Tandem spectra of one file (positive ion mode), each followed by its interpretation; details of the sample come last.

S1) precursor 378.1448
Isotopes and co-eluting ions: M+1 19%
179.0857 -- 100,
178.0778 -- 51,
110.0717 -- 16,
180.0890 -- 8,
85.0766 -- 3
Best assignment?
Likely formula C21H19N3O4 ([M+H]+, ion C21H20N3O4+). RT = 359 s Energy setting: 55.
Ranked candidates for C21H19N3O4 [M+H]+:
  O=C(NC(Cc1cnc[nH]1)C(=O)O)OCC1c2ccccc2-c2ccccc21, p=0.55
  NC(Cc1cnc[nH]1)(C(=O)O)C(=O)OCC1c2ccccc2-c2ccccc21, p=0.04
  O=C(NC(Cc1ccn[nH]1)C(=O)O)OCC1c2ccccc2-c2ccccc21, p=0.04
  O=C(NC(Cn1cccn1)C(=O)O)OCC1c2ccccc2-c2ccccc21, p=0.03
  other, p=0.34

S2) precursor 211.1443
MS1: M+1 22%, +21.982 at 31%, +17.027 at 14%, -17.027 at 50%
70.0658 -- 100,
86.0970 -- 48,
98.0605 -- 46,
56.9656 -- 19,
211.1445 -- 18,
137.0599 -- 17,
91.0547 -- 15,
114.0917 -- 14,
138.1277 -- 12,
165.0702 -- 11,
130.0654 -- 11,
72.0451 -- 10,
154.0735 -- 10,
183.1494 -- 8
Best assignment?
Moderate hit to Cyclo(proline-leucine), C12CCCN1C(=O)C(CC(C)C)NC2=O; C11H18N2O2 as [M+H]+. The formula is firmer than the structure. RT = 359 s Energy setting: 55.

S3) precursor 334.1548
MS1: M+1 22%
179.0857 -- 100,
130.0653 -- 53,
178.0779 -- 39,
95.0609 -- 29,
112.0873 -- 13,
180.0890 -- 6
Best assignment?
Tentative composition C20H20N3O2+. Class: Fluorenes. RT = 360 s Energy setting: 55.
Ranked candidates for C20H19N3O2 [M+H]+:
  O=C(NCCc1cnc[nH]1)OCC1c2ccccc2-c2ccccc21, p=0.45
  other, p=0.55

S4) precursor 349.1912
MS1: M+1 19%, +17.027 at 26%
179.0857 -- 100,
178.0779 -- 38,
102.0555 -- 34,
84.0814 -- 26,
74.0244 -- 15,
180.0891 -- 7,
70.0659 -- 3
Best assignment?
Ion C22H25N2O2+; neutral C22H24N2O2, RDBE 12; structure open. RT = 360 s Energy setting: 55.

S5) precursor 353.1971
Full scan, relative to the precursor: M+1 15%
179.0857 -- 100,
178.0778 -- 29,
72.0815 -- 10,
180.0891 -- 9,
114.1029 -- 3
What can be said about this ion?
Likely formula C20H24N4O2 ([M+H]+, ion C20H25N4O2+). RT = 361 s Energy setting: 55.
Ranked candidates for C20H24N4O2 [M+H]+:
  N=C(N)NCCCCNC(=O)OCC1c2ccccc2-c2ccccc21 (in silico), p=0.22
  other, p=0.78

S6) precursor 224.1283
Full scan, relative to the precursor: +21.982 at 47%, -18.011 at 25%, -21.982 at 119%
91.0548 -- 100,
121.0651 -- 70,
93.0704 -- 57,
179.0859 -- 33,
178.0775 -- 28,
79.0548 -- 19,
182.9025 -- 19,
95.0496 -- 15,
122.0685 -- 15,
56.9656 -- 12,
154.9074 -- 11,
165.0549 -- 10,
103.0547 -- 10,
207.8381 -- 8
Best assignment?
Ion formula C12H18NO3+; adduct and structure open. RT = 361 s Energy setting: 55.

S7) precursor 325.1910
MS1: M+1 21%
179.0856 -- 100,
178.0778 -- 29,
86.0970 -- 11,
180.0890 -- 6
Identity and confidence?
Ion formula C20H25N2O2+; adduct and structure open. Class: Fluorenes. RT = 363 s Energy setting: 55.

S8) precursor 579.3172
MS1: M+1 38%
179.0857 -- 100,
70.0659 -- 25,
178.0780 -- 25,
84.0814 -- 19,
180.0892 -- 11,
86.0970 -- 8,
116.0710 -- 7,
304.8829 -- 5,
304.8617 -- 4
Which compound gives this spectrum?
Ion formula C32H43N4O6+; adduct and structure open. RT = 363 s Energy setting: 55.

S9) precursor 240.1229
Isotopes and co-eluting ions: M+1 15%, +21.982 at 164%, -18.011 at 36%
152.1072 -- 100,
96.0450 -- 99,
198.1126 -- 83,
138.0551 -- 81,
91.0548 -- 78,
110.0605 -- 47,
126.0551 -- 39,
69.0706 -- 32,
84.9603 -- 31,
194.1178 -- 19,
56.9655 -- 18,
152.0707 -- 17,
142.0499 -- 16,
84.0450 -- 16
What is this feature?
Likely formula C12H17NO4 ([M+H]+, ion C12H18NO4+). Class: Carboxylic acids and derivatives. RT = 364 s Energy setting: 55.

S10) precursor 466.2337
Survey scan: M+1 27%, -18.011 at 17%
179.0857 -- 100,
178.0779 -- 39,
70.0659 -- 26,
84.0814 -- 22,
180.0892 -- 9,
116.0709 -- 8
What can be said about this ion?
Ion formula C26H32N3O5+; adduct and structure open. Class: Fluorenes. RT = 365 s Energy setting: 55.

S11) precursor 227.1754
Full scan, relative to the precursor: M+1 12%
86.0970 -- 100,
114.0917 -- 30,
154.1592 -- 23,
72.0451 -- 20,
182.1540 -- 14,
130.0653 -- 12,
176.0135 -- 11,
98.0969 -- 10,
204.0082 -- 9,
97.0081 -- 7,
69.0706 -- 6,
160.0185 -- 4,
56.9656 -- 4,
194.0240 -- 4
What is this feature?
Likely formula C12H22N2O2 ([M+H]+, ion C12H23N2O2+). Class: Carboxylic acids and derivatives. RT = 367 s Energy setting: 55.
Ranked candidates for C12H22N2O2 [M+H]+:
  Cyclo(L-leucyl-leucyl), CC(C)CC1NC(=O)C(CC(C)C)NC1=O, p=0.51
  Cyclo-(Leu-Ile), CCC(C)C1N=C(O)C(CC(C)C)N=C1O, p=0.04
  other, p=0.45

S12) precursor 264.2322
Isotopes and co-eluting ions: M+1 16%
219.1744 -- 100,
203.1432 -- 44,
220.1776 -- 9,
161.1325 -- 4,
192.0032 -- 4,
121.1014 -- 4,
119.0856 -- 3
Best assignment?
Ion formula C17H30NO+; adduct and structure open. Class: Benzene and substituted derivatives. RT = 368 s Energy setting: 55.

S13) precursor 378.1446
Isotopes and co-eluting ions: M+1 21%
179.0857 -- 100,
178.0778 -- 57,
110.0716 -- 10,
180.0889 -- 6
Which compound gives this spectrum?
Likely formula C21H19N3O4 ([M+H]+, ion C21H20N3O4+). RT = 369 s Energy setting: 55.
Ranked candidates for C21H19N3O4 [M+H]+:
  O=C(NC(Cc1cnc[nH]1)C(=O)O)OCC1c2ccccc2-c2ccccc21, p=0.55
  NC(Cc1cnc[nH]1)(C(=O)O)C(=O)OCC1c2ccccc2-c2ccccc21, p=0.04
  O=C(NC(Cc1ccn[nH]1)C(=O)O)OCC1c2ccccc2-c2ccccc21, p=0.04
  O=C(NC(Cn1cccn1)C(=O)O)OCC1c2ccccc2-c2ccccc21, p=0.03
  other, p=0.34

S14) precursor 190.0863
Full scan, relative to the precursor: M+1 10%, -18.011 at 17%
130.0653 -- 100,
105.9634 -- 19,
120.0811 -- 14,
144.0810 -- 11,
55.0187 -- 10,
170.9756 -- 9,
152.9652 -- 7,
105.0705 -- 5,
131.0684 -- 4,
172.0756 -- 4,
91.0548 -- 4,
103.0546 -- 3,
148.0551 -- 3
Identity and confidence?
Likely formula C11H11NO2 ([M+H]+, ion C11H12NO2+). RT = 370 s Energy setting: 55.
Ranked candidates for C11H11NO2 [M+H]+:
  2-hydroxy-3-(1H-indol-3-yl)propanal, O=CC(O)Cc1c[nH]c2ccccc12, p=0.12
  other, p=0.88

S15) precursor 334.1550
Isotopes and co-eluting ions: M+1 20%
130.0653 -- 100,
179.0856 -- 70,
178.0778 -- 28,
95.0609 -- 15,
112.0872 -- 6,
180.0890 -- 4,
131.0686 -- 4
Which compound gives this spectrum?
Tentative composition C20H20N3O2+. RT = 371 s Energy setting: 55.
Ranked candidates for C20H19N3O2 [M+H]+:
  O=C(NCCc1cnc[nH]1)OCC1c2ccccc2-c2ccccc21, p=0.45
  other, p=0.55

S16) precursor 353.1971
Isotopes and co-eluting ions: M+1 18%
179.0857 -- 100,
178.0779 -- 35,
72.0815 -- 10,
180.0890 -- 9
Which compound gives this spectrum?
Likely formula C20H24N4O2 ([M+H]+, ion C20H25N4O2+). RT = 372 s Energy setting: 55.
Ranked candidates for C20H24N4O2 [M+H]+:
  N=C(N)NCCCCNC(=O)OCC1c2ccccc2-c2ccccc21 (in silico), p=0.22
  other, p=0.78

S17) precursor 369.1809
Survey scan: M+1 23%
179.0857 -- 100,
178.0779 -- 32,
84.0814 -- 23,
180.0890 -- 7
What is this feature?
Likely formula C21H24N2O4 ([M+H]+, ion C21H25N2O4+). RT = 372 s Energy setting: 55.
Ranked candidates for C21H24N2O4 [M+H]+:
  NC(CCCCNC(=O)OCC1c2ccccc2-c2ccccc21)C(=O)O, p=0.30
  Fmoc-Lys-OH, NCCCCC(NC(=O)OCC1c2ccccc2-c2ccccc21)C(=O)O, p=0.27
  other, p=0.43

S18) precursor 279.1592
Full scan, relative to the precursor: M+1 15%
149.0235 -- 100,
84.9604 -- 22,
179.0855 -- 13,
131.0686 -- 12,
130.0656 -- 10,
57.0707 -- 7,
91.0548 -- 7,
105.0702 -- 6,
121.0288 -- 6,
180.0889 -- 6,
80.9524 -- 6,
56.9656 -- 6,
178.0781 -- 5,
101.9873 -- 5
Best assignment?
Ion formula C16H23O4+; adduct and structure open. RT = 373 s Energy setting: 55.
Ranked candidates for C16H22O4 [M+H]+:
  Dibutyl phthalate, CCCCOC(=O)c1ccccc1C(=O)OCCCC, p=0.30
  O=C1CCC2(CC1)OOC1(O2)C2CC3CC(C2)CC1C3, p=0.15
  Diisobutyl phthalate, CC(C)COC(=O)c1ccccc1C(=O)OCC(C)C, p=0.11
  Butyl isobutyl phthalate, CCCCOC(=O)c1ccccc1C(=O)OCC(C)C, p=0.06
  other, p=0.38

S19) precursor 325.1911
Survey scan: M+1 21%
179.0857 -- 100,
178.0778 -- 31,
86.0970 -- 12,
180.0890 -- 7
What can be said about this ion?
Ion formula C20H25N2O2+; adduct and structure open. Class: Fluorenes. RT = 373 s Energy setting: 55.

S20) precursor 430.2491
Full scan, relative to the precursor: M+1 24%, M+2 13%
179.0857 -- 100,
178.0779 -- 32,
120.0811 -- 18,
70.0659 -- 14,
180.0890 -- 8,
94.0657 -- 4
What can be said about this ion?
Formula C27H31N3O2 ([M+H]+), rings plus double bonds: 14. No structure assigned. RT = 379 s Energy setting: 55.

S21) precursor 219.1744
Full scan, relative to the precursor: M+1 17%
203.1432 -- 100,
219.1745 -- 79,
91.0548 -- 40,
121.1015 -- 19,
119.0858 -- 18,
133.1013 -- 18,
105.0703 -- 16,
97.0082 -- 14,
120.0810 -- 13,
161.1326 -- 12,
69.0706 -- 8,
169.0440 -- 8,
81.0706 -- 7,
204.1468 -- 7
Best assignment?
Precursor ion composition C15H23O+; no structure assigned. RT = 379 s Energy setting: 55.

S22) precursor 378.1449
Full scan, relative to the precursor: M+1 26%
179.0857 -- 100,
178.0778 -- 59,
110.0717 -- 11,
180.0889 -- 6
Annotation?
Likely formula C21H19N3O4 ([M+H]+, ion C21H20N3O4+). RT = 380 s Energy setting: 55.
Ranked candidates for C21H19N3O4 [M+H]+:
  O=C(NC(Cc1cnc[nH]1)C(=O)O)OCC1c2ccccc2-c2ccccc21, p=0.55
  NC(Cc1cnc[nH]1)(C(=O)O)C(=O)OCC1c2ccccc2-c2ccccc21, p=0.04
  O=C(NC(Cc1ccn[nH]1)C(=O)O)OCC1c2ccccc2-c2ccccc21, p=0.04
  O=C(NC(Cn1cccn1)C(=O)O)OCC1c2ccccc2-c2ccccc21, p=0.03
  other, p=0.34

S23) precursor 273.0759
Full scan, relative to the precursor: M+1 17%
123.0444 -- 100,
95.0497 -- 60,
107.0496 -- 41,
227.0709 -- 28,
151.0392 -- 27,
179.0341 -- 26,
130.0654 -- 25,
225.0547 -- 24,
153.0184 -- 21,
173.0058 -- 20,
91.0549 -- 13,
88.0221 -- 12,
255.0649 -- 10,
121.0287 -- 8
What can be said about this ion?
Likely formula C15H12O5 ([M+H]+, ion C15H13O5+). Class: Isoflavonoids. RT = 380 s Energy setting: 55.
Ranked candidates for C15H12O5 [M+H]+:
  BIDD:ER0071, O=C1c2c(O)cc(O)cc2OCC1c1ccc(O)cc1, p=0.52
  6-Hydroxydihydrodaidzein, O=C1c2cc(O)c(O)cc2OCC1c1ccc(O)cc1, p=0.18
  8-Hydroxydihydrodaidzein, O=C1c2ccc(O)c(O)c2OCC1c1ccc(O)cc1, p=0.05
  7,8-dihydroxy-3-(4-hydroxyphenyl)-3,4-dihydrochromen-2-one, O=C1Oc2c(ccc(O)c2O)CC1c1ccc(O)cc1, p=0.04
  other, p=0.21

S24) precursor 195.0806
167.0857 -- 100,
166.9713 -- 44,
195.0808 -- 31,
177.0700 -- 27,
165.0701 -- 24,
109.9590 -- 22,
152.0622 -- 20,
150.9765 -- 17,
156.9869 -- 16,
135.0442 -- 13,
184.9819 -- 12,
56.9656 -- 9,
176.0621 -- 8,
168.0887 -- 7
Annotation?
Ion formula C14H11O+; adduct and structure open. RT = 381 s Energy setting: 55.

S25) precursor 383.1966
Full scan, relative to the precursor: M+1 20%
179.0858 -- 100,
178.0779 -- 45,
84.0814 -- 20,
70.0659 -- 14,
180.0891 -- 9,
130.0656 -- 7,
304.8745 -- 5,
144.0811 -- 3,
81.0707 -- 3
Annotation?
Likely formula C22H26N2O4 ([M+H]+, ion C22H27N2O4+). Class: Fluorenes. RT = 382 s Energy setting: 55.

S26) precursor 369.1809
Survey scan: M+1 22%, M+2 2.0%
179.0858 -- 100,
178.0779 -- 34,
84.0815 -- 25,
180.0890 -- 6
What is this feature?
Likely formula C21H24N2O4 ([M+H]+, ion C21H25N2O4+). Class: Fluorenes. RT = 383 s Energy setting: 55.
Ranked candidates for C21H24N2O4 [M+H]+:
  NC(CCCCNC(=O)OCC1c2ccccc2-c2ccccc21)C(=O)O, p=0.30
  Fmoc-Lys-OH, NCCCCC(NC(=O)OCC1c2ccccc2-c2ccccc21)C(=O)O, p=0.27
  other, p=0.43

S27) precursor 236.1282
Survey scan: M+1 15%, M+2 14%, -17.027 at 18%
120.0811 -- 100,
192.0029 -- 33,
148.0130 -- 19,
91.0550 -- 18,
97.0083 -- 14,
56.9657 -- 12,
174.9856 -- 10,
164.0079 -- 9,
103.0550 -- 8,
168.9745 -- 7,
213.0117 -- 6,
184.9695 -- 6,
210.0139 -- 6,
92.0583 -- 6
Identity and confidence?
Likely formula C13H17NO3 ([M+H]+, ion C13H18NO3+). Class: Carboxylic acids and derivatives. RT = 383 s Energy setting: 55.

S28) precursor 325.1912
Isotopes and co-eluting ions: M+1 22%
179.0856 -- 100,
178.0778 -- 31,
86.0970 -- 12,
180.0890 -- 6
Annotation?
Ion formula C20H25N2O2+; adduct and structure open. Class: Fluorenes. RT = 383 s Energy setting: 55.

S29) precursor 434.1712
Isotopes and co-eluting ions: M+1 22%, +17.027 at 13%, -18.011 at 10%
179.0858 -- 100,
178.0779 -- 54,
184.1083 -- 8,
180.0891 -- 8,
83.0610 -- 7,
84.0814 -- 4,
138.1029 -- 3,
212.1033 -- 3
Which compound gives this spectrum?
Tentative composition C24H24N3O5+. RT = 384 s Energy setting: 55.

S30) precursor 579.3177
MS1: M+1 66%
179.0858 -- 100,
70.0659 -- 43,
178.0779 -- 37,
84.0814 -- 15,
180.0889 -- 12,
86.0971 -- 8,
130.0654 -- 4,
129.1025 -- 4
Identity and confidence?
Ion formula C32H43N4O6+; adduct and structure open. RT = 384 s Energy setting: 55.

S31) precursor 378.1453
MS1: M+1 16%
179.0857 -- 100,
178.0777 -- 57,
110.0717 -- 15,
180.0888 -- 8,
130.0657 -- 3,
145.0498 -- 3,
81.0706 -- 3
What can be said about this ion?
Likely formula C21H19N3O4 ([M+H]+, ion C21H20N3O4+). RT = 390 s Energy setting: 55.
Ranked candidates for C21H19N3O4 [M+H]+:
  O=C(NC(Cc1cnc[nH]1)C(=O)O)OCC1c2ccccc2-c2ccccc21, p=0.54
  NC(Cc1cnc[nH]1)(C(=O)O)C(=O)OCC1c2ccccc2-c2ccccc21, p=0.04
  O=C(NC(Cc1ccn[nH]1)C(=O)O)OCC1c2ccccc2-c2ccccc21, p=0.04
  O=C(NC(Cn1cccn1)C(=O)O)OCC1c2ccccc2-c2ccccc21, p=0.03
  other, p=0.35

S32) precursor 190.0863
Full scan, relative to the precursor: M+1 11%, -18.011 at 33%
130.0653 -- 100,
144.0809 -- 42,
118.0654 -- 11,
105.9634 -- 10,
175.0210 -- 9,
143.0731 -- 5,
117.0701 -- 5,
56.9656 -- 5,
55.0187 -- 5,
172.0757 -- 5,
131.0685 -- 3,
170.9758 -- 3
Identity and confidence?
Likely formula C11H11NO2 ([M+H]+, ion C11H12NO2+). RT = 392 s Energy setting: 55.
Ranked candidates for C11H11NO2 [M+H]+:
  2-hydroxy-3-(1H-indol-3-yl)propanal, O=CC(O)Cc1c[nH]c2ccccc12, p=0.12
  other, p=0.88

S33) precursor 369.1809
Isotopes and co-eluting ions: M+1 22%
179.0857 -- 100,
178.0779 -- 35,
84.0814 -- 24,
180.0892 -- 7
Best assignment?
Likely formula C21H24N2O4 ([M+H]+, ion C21H25N2O4+). RT = 393 s Energy setting: 55.
Ranked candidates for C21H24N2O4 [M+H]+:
  NC(CCCCNC(=O)OCC1c2ccccc2-c2ccccc21)C(=O)O, p=0.30
  Fmoc-Lys-OH, NCCCCC(NC(=O)OCC1c2ccccc2-c2ccccc21)C(=O)O, p=0.27
  other, p=0.43

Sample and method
Sample origin: Bacteroides thetaiotaomicron
Acquired on: Thermo Q-Exactive HF
This injection: material: microbial cells; time: 24 h; method: Fmoc-derivatization-LC-HRMS; treatment: 13C-labelled inulin tracer; strain: ATCC 29148; sample source: Bacteroides thetaiotaomicron cells
Project: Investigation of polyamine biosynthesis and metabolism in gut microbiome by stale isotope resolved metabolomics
